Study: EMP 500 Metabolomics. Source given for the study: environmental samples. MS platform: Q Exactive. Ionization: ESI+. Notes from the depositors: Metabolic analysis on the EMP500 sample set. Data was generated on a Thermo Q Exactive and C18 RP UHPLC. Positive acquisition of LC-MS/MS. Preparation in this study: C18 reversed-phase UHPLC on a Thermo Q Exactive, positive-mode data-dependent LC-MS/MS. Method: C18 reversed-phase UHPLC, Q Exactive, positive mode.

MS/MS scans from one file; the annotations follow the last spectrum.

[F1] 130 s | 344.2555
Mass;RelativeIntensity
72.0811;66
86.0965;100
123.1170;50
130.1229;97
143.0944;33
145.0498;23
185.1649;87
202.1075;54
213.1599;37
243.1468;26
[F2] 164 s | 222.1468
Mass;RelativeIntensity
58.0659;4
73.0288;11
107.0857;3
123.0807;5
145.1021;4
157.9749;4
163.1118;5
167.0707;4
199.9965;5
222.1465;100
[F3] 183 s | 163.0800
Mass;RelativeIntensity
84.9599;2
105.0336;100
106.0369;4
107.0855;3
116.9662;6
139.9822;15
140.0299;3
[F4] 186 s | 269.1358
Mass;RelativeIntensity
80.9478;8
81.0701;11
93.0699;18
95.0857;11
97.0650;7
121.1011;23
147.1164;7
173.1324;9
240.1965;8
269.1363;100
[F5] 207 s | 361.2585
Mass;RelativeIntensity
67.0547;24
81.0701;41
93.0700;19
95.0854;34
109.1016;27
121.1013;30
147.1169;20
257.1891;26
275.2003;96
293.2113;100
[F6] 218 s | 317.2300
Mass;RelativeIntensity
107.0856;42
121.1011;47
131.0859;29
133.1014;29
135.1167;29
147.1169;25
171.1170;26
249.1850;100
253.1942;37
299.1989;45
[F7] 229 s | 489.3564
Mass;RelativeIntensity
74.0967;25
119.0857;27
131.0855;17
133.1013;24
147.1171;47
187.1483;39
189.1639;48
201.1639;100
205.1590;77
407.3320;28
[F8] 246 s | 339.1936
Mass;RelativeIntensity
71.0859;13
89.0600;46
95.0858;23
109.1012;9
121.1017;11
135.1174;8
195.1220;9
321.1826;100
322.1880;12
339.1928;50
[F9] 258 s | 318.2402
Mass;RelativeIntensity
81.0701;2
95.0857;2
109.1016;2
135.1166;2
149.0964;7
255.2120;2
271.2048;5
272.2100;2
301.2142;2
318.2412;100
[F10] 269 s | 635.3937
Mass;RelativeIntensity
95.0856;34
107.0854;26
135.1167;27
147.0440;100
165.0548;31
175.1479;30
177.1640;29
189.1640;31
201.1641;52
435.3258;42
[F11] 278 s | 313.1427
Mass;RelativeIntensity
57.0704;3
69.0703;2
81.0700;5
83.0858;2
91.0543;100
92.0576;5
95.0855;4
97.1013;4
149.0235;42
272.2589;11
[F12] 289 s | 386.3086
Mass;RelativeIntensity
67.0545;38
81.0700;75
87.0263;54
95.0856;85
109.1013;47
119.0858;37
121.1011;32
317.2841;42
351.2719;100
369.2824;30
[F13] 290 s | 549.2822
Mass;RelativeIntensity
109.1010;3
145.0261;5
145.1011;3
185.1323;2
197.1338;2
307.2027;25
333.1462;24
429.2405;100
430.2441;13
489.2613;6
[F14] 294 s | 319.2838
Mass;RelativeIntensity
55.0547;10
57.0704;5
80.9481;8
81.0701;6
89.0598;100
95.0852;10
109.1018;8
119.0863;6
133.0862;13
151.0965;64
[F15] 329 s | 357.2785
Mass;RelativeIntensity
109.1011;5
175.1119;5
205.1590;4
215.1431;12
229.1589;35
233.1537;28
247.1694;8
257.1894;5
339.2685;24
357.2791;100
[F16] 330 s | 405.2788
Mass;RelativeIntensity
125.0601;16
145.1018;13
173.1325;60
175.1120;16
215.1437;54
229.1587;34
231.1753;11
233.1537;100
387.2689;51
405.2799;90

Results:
F1 (344.2555): C17H34N3O4+; most likely C17H33N3O4 as [M+H]+. No structure assigned. Class: Polypeptides. (p = 0.96).
Assigned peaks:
  213.1599 = C11H21N2O2+
  202.1075 = C9H16NO4+
  185.1649 = C10H21N2O+
  145.0498 = C6H9O4+
  130.1229 = C7H16NO+
  123.1170 = C9H15+
  86.0965 = C5H12N+
  72.0811 = C4H10N+
F2 (222.1468): Composition C11H21NNaO2+; not identified further. Another ion of the same compound would help confirm this.
Assigned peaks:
  222.1465 = C11H21NNaO2+ (precursor)
  163.1118 = C11H15O+
  145.1021 = C11H13+
  123.0807 = C8H11O+
  107.0857 = C8H11+
  73.0288 = C3H5O2+
  58.0659 = C3H8N+
F3 (163.0800): No annotation.
F4 (269.1358): Composition C12H22NaO5+; not identified further. Another ion of the same compound would help confirm this.
Assigned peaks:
  269.1363 = C12H22NaO5+ (precursor)
  147.1164 = C11H15+
  121.1011 = C9H13+
  97.0650 = C6H9O+
  95.0857 = C7H11+
  93.0699 = C7H9+
  81.0701 = C6H9+
F5 (361.2585): C19H37O6+; most likely C19H36O6 as [M+H]+. No structure assigned. Class: Fatty Acyls. (p = 0.97).
Assigned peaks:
  293.2113 = C18H29O3+
  275.2003 = C18H27O2+
  257.1891 = C18H25O+
  147.1169 = C11H15+
  121.1013 = C9H13+
  109.1016 = C8H13+
  95.0854 = C7H11+
  93.0700 = C7H9+
  81.0701 = C6H9+
  67.0547 = C5H7+
F6 (317.2300): C17H33O5+; most likely C17H32O5 as [M+H]+. No structure assigned.
Assigned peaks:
  249.1850 = C16H25O2+
  171.1170 = C13H15+
  147.1169 = C11H15+
  135.1167 = C10H15+
  133.1014 = C10H13+
  131.0859 = C10H11+
  121.1011 = C9H13+
  107.0856 = C8H11+
F7 (489.3564): euscaphic acid, CC1CCC2(C(=O)O)CCC3(C)C(=CCC4C5(C)CC(O)C(O)C(C)(C)C5CCC43C)C2C1(C)O or a close isomer (C30H48O5, [M+H]+). Class: Prenol lipids.
Assigned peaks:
  407.3320 = C29H43O+
  205.1590 = C14H21O+
  201.1639 = C15H21+
  189.1639 = C14H21+
  187.1483 = C14H19+
  147.1171 = C11H15+
  133.1013 = C10H13+
  131.0855 = C10H11+
  119.0857 = C9H11+
Candidates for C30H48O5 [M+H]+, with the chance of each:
  49% euscaphic acid, CC1CCC2(C(=O)O)CCC3(C)C(=CCC4C5(C)CC(O)C(O)C(C)(C)C5CCC43C)C2C1(C)O
  7% arjunic acid, CC1(C)CCC2(C(=O)O)CCC3(C)C(=CCC4C5(C)CC(O)C(O)C(C)(C)C5CCC43C)C2C1O
  4% CC(C(=O)O)C1(O)CCC2C3=CCC4C5(C)CC(O)C(O)C(C)(C)C5CCC4(C)C3(C)CCC21C
  4% CC1(C)CCC2(C(=O)O)CCC3(C)C(=CCC4C5(C)CC(O)C(O)C(C)(C)C5CCC43C)C2(O)C1
  36% not listed
F8 (339.1936): C20H28NaO3+; most likely C20H28O3 as [M+Na]+. No structure assigned.
Assigned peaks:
  339.1928 = C20H28NaO3+ (precursor)
  321.1826 = C20H26NaO2+
  135.1174 = C10H15+
  121.1017 = C9H13+
  109.1012 = C8H13+
  95.0858 = C7H11+
  71.0859 = C5H11+
Candidates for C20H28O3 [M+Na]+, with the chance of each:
  22% CC(C)c1ccc2c(c1)C(O)CC1C(C)(C(=O)O)CCCC21C
  6% CC(C)(O)c1ccc2c(c1)CCC1C(C)(C(=O)O)CCCC21C
  72% not listed
F9 (318.2402): Composition C18H33NNaO2+; not identified further. Another ion of the same compound would help confirm this.
Assigned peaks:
  318.2412 = C18H33NNaO2+ (precursor)
  301.2142 = C18H30NaO2+
  271.2048 = C17H28NaO+
  149.0964 = C10H13O+
  135.1166 = C10H15+
  109.1016 = C8H13+
  95.0857 = C7H11+
  81.0701 = C6H9+
F10 (635.3937): C39H55O7+; most likely C39H54O7 as [M+H]+. No structure assigned.
Assigned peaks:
  435.3258 = C30H43O2+
  201.1641 = C15H21+
  189.1640 = C14H21+
  177.1640 = C13H21+
  175.1479 = C13H19+
  165.0548 = C9H9O3+
  147.0440 = C9H7O2+
  135.1167 = C10H15+
  107.0854 = C8H11+
  95.0856 = C7H11+
F11 (313.1427): Benzyl butyl phthalate, CCCCOC(=O)c1ccccc1C(=O)OCc1ccccc1 or a close isomer (C19H20O4, [M+H]+). Class: Benzene and substituted derivatives.
Assigned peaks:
  149.0235 = C8H5O3+
  95.0855 = C7H11+
  91.0543 = C7H7+
  81.0700 = C6H9+
Candidates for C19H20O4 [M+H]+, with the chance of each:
  92% Benzyl butyl phthalate, CCCCOC(=O)c1ccccc1C(=O)OCc1ccccc1
  8% not listed
F12 (386.3086): Best formula C22H43NO2S as [M+H]+; not identified further.
Assigned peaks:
  369.2824 = C22H41O2S+
  351.2719 = C22H39OS+
  317.2841 = C22H37O+
  121.1011 = C9H13+
  119.0858 = C9H11+
  109.1013 = C8H13+
  95.0856 = C7H11+
  87.0263 = C4H7S+
  81.0700 = C6H9+
  67.0545 = C5H7+
F13 (549.2822): C31H42NaO7+; most likely C31H42O7 as [M+Na]+. No structure assigned. (p = 0.99).
Assigned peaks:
  489.2613 = C29H38NaO5+
  333.1462 = C20H22NaO3+
  307.2027 = C20H28NaO+
  145.0261 = C7H6NaO2+
F14 (319.2838): C18H39O4+; most likely C18H38O4 as [M+H]+. No structure assigned. Class: Organooxygen compounds. (p = 0.93).
Assigned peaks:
  151.0965 = C6H15O4+
  119.0863 = C9H11+
  109.1018 = C8H13+
  95.0852 = C7H11+
  81.0701 = C6H9+
  57.0704 = C4H9+
  55.0547 = C4H7+
Candidates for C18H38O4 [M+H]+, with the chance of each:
  30% Triethylene Glycol Monododecyl Ether, CCCCCCCCCCCCOCCOCCOCCO
  70% not listed
F15 (357.2785): Composition C24H37O2+; not identified further. (p = 0.98).
Assigned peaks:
  357.2791 = C24H37O2+ (precursor)
  339.2685 = C24H35O+
  257.1894 = C18H25O+
  247.1694 = C16H23O2+
  233.1537 = C15H21O2+
  229.1589 = C16H21O+
  215.1431 = C15H19O+
  205.1590 = C14H21O+
  175.1119 = C12H15O+
  109.1011 = C8H13+
F16 (405.2788): Tentative composition C28H37O2+.
Assigned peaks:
  405.2799 = C28H37O2+ (precursor)
  387.2689 = C28H35O+
  233.1537 = C15H21O2+
  231.1753 = C16H23O+
  229.1587 = C16H21O+
  215.1437 = C15H19O+
  175.1120 = C12H15O+
  173.1325 = C13H17+
  145.1018 = C11H13+
  125.0601 = C7H9O2+
